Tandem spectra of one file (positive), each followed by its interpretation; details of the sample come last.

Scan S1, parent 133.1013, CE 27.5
strong (>30%): 105.0704 [C8H9+ (C2H4 lost)] 133.1014 [precursor]
medium (5-30%): 79.0550 [C6H7+ (C4H6 lost)] 91.0549 [C7H7+ (C3H6 lost)] 115.0546 117.0702 [C9H9+ (CH4 lost)] 118.0781 [C9H10+•] 131.0857
weak (<5%): 93.0703 [C7H9+ (C3H4 lost)] 103.0546 [C8H7+ (C2H6 lost)]
Interpretation: The ion is C10H13+.

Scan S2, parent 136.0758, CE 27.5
strong (>30%): 91.0549 [C7H7+ (CH3NO lost)] 122.0366 136.0758 [precursor]
medium (5-30%): 53.0395 [C4H5+ (C4H5NO lost)] 81.0706 [C6H9+ (C2HNO lost)] 93.0705 [C7H9+ (HNCO lost)] 94.0419 [C6H6O+•] 95.0498 [C6H7O+ (C2H3N lost)] 108.0812 [C7H10N+ (CO lost)] 108.0893
Interpretation: The ion is C8H10NO+.

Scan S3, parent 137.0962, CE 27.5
strong (>30%): 67.0551 [C5H7+ (C4H6O lost)] 109.1017 [C8H13+ (CO lost)] 122.0366 122.0730 [C8H10O+•] 137.0963 [precursor]
medium (5-30%): 81.0707 [C6H9+ (C3H4O lost)] 91.0549 [C7H7+ (C2H6O lost)] 94.0419 [C6H6O+•] 107.0497 [C7H7O+ (C2H6 lost)] 119.0860 [C9H11+ (H2O lost)]
Interpretation: C9H13O+; most likely C9H12O as [M+H]+. No structure assigned.
Chance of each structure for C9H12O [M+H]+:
- Mesitol, Cc1cc(C)c(O)c(C)c1: 0.40
- 2,4,4-trimethylcyclohexa-2,5-dien-1-one, CC1=CC(C)(C)C=CC1=O: 0.20
- 2,3,6-Trimethylphenol, Cc1ccc(C)c(O)c1C: 0.06
- 3,4,5-trimethylphenol, Cc1cc(O)cc(C)c1C: 0.05
- 2,3,5-trimethylphenol, Cc1cc(C)c(C)c(O)c1: 0.04
- none of these: 0.25

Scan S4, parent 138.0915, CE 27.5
strong (>30%): 123.0682 [C7H9NO+•] 138.0915 [precursor]
medium (5-30%): 93.0706 [C7H9+ (CH3NO lost)] 94.0658 [C6H8N+ (C2H4O lost)] 95.0736 110.0971 [C7H12N+ (CO lost)]
weak (<5%): 79.0551 [C6H7+ (C2H5NO lost)] 91.0547 [C7H7+ (CH5NO lost)] 123.0400 136.0757
Interpretation: C8H12NO+; most likely C8H11NO as [M+H]+. No structure assigned.

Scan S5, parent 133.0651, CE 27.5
strong (>30%): 105.0704 [C8H9+ (CO lost)] 133.0651 [precursor]
medium (5-30%): 53.0395 [C4H5+ (C5H4O lost)] 79.0550 [C6H7+ (C3H2O lost)] 91.0549 [C7H7+ (C2H2O lost)] 103.0547 [C8H7+ (CH2O lost)]
weak (<5%): 55.0188 [C3H3O+ (C6H6 lost)] 115.0545 [C9H7+ (H2O lost)] 131.0858
Interpretation: C9H9O+; most likely C9H8O as [M+H]+. No structure assigned.
Chance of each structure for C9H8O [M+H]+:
- 6-methyl-1-benzofuran, Cc1ccc2ccoc2c1: 0.04
- 4-Methylbenzofuran, Cc1cccc2occc12: 0.03
- 5-methyl-1-benzofuran, Cc1ccc2occc2c1: 0.03
- none of these: 0.90

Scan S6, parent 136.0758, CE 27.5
strong (>30%): 91.0549 [C7H7+ (CH3NO lost)] 136.0759 [precursor]
medium (5-30%): 53.0395 [C4H5+ (C4H5NO lost)] 81.0706 [C6H9+ (C2HNO lost)] 93.0705 [C7H9+ (HNCO lost)] 94.0419 [C6H6O+•] 95.0498 [C6H7O+ (C2H3N lost)] 108.0813 [C7H10N+ (CO lost)] 108.0893 122.0366
Interpretation: The ion is C8H10NO+.

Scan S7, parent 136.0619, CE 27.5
strong (>30%): 136.0620 [precursor]
medium (5-30%): 119.0356 [C5H3N4+ (NH3 lost)]
weak (<5%): 92.0249 [C4H2N3+ (CH4N2 lost)] 94.0406 [C4H4N3+ (CH2N2 lost)] 109.0515 [C4H5N4+ (HCN lost)] 113.0089 131.0191
Interpretation: The ion is C5H6N5+. Class: Imidazopyrimidines.

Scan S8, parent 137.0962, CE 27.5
strong (>30%): 67.0551 [C5H7+ (C4H6O lost)] 81.0707 [C6H9+ (C3H4O lost)] 94.0420 [C6H6O+•] 109.1017 [C8H13+ (CO lost)] 122.0366 122.0730 [C8H10O+•] 137.0963 [precursor]
medium (5-30%): 91.0549 [C7H7+ (C2H6O lost)] 95.0861 [C7H11+ (C2H2O lost)] 107.0496 [C7H7O+ (C2H6 lost)]
Interpretation: C9H13O+; most likely C9H12O as [M+H]+. No structure assigned.
Chance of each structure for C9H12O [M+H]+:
- Mesitol, Cc1cc(C)c(O)c(C)c1: 0.40
- 2,4,4-trimethylcyclohexa-2,5-dien-1-one, CC1=CC(C)(C)C=CC1=O: 0.20
- 2,3,6-Trimethylphenol, Cc1ccc(C)c(O)c1C: 0.06
- 3,4,5-trimethylphenol, Cc1cc(O)cc(C)c1C: 0.05
- 2,3,5-trimethylphenol, Cc1cc(C)c(C)c(O)c1: 0.04
- none of these: 0.25

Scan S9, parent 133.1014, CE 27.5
strong (>30%): 105.0704 [C8H9+ (C2H4 lost)] 133.1014 [precursor]
medium (5-30%): 79.0550 [C6H7+ (C4H6 lost)] 91.0549 [C7H7+ (C3H6 lost)] 93.0706 [C7H9+ (C3H4 lost)] 103.0549 [C8H7+ (C2H6 lost)] 115.0546 117.0703 [C9H9+ (CH4 lost)] 118.0781 [C9H10+•] 131.0858
Interpretation: The ion is C10H13+. Class: Benzene and substituted derivatives.

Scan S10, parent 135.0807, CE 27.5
strong (>30%): 79.0550 [C6H7+ (C3H4O lost)] 91.0549 [C7H7+ (C2H4O lost)] 105.0704 [C8H9+ (CH2O lost)] 107.0861 [C8H11+ (CO lost)] 115.0547 135.0809 [precursor]
medium (5-30%): 55.0188 [C3H3O+ (C6H8 lost)] 93.0705 [C7H9+ (C2H2O lost)] 117.0703 [C9H9+ (H2O lost)] 119.0356
Interpretation: The ion is C9H11O+.

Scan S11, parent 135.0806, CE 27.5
strong (>30%): 79.0550 [C6H7+ (C3H4O lost)] 91.0549 [C7H7+ (C2H4O lost)] 105.0704 [C8H9+ (CH2O lost)] 107.0860 [C8H11+ (CO lost)] 135.0806 [precursor]
medium (5-30%): 55.0188 [C3H3O+ (C6H8 lost)] 69.0344 [C4H5O+ (C5H6 lost)] 93.0706 [C7H9+ (C2H2O lost)] 115.0547 117.0703 [C9H9+ (H2O lost)]
Interpretation: The ion is C9H11O+.

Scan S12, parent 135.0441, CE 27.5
strong (>30%): 53.0395 [C4H5+ (C4H2O2 lost)] 67.0187 [C4H3O+ (C4H4O lost)] 79.0550 [C6H7+ (C2O2 lost)] 91.0549 [C7H7+ (CO2 lost)] 95.0134 [C5H3O2+ (C3H4 lost)] 107.0496 [C7H7O+ (CO lost)] 107.0860 135.0443 [precursor]
medium (5-30%): 93.0705 95.0497
Interpretation: The ion is C8H7O2+.

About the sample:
Species named by the depositors: Helianthus annuus
Instrument: Q Exactive
Dataset: Reference metabolome of Helianthus annuus, several tissues, redundant spectra removed
